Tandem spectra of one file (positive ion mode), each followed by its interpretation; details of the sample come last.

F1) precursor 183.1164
67.055 52 C5H7+
91.054 37 C7H7+ (loss of C7H8)
105.070 26 C8H9+ (loss of C6H6)
115.054 27 C9H7+ (loss of C5H8)
117.070 70 C9H9+ (loss of C5H6)
129.070 63 C10H9+ (loss of C4H6)
141.070 585 C11H9+ (loss of C3H6)
155.085 246 C12H11+ (loss of C2H4)
168.093 82 C13H12+•
183.117 999 C14H15+ (precursor)
-> Composition C14H15+; not identified further. Estimated probability 1.00. Eluted at 298 s.

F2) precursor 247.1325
79.054 450 C6H7+
91.054 866 C7H7+
93.070 566 C7H9+
105.070 826 C8H9+
117.070 643 C9H9+
119.085 812 C9H11+
131.085 537
133.065 833 C9H9O+
145.065 471 C10H9O+
169.101 536 C13H13+ (loss of C2H6O3)
183.117 560 C14H15+ (loss of CH2O2 + H2O)
201.127 544 C14H17O+ (loss of CH2O2)
229.122 829 C15H17O2+ (loss of H2O)
247.132 999 C15H19O3+ (precursor)
-> Composition C15H19O3+; not identified further. Estimated probability 1.00. Eluted at 302 s.

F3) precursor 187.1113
79.054 22 C6H7+
91.054 46 C7H7+ (loss of C6H8O)
103.054 36 C8H7+ (loss of C5H8O)
105.070 38 C8H9+ (loss of C5H6O)
117.070 93 C9H9+ (loss of C4H6O)
131.085 148
141.070 89 C11H9+ (loss of C2H6O)
143.085 69 C11H11+ (loss of C2H4O)
145.065 69 C10H9O+ (loss of C3H6)
145.101 92 C11H13+ (loss of C2H2O)
159.080 34 C11H11O+ (loss of C2H4)
159.117 98 C12H15+ (loss of CO)
169.101 195 C13H13+ (loss of H2O)
187.112 999 C13H15O+ (precursor)
-> Composition C13H15O+; not identified further. Estimated probability 0.99. Eluted at 300 s.

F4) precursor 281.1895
155.085 55 C12H11+
167.085 55 C13H11+
169.101 129 C13H13+
181.101 65 C14H13+
183.117 100 C14H15+ (loss of C6H10O)
195.117 65 C15H15+ (loss of C5H10O)
197.096 54 C14H13O+ (loss of C6H12)
197.132 109 C15H17+ (loss of C5H8O)
207.117 90 C16H15+ (loss of C4H10O)
211.112 59 C15H15O+ (loss of C5H10)
221.132 106 C17H17+ (loss of C3H8O)
237.164 97 C18H21+ (loss of C2H4O)
263.179 264 C20H23+ (loss of H2O)
281.190 999 C20H25O+ (precursor)
-> Composition C20H25O+; not identified further. Estimated probability 0.99. Eluted at 297 s.

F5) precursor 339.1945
57.034 102 C3H5O+
91.054 63 C7H7+
93.070 61 C7H9+
105.070 53 C8H9+
109.065 99 C7H9O+
117.070 61 C9H9+
129.070 67 C10H9+
131.085 55
143.085 56 C11H11+
155.085 52 C12H11+
169.101 51 C13H13+
267.137 51 C18H19O2+ (loss of C4H8O)
321.184 169 C22H25O2+ (loss of H2O)
339.193 999 C22H27O3+ (precursor)
-> Composition C22H27O3+; not identified further. Estimated probability 0.98. Eluted at 297 s.

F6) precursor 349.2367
71.086 895 C5H11+
79.054 692 C6H7+
81.070 617 C6H9+
91.054 454 C7H7+
93.070 751 C7H9+
95.085 722 C7H11+
97.065 561 C6H9O+
99.080 727 C6H11O+
105.070 528 C8H9+
107.049 614 C7H7O+
119.085 530 C9H11+
121.065 487 C8H9O+
131.085 505
299.200 999 C20H27O2+ (loss of CH6O2)
-> Composition C21H33O4+; not identified further. Estimated probability 0.99. Eluted at 302 s.

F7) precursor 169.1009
91.054 30 C7H7+ (loss of C6H6)
105.070 19 C8H9+ (loss of C5H4)
123.080 15
128.062 19
129.070 16 C10H9+ (loss of C3H4)
141.070 335 C11H9+ (loss of C2H4)
154.078 129 C12H10+•
167.085 14
169.101 999 C13H13+ (precursor)
-> Composition C13H13+; not identified further. Estimated probability 1.00. Eluted at 300 s.

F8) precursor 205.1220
67.054 60 C5H7+
79.054 75 C6H7+
91.054 188 C7H7+
93.070 51 C7H9+
105.070 196 C8H9+
117.070 216 C9H9+ (loss of C4H8O2)
131.085 212
141.070 112 C11H9+ (loss of C2H8O2)
143.085 129 C11H11+ (loss of C2H6O2)
145.101 999 C11H13+ (loss of C2H4O2)
159.117 219 C12H15+ (loss of CH2O2)
169.101 273 C13H13+ (loss of 2 H2O)
187.112 353 C13H15O+ (loss of H2O)
205.122 545 C13H17O2+ (precursor)
-> Composition C13H17O2+; not identified further. Estimated probability 1.00. Eluted at 298 s.

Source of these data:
Source given for the study: environmental samples
Mass spectrometer: Q Exactive
Method: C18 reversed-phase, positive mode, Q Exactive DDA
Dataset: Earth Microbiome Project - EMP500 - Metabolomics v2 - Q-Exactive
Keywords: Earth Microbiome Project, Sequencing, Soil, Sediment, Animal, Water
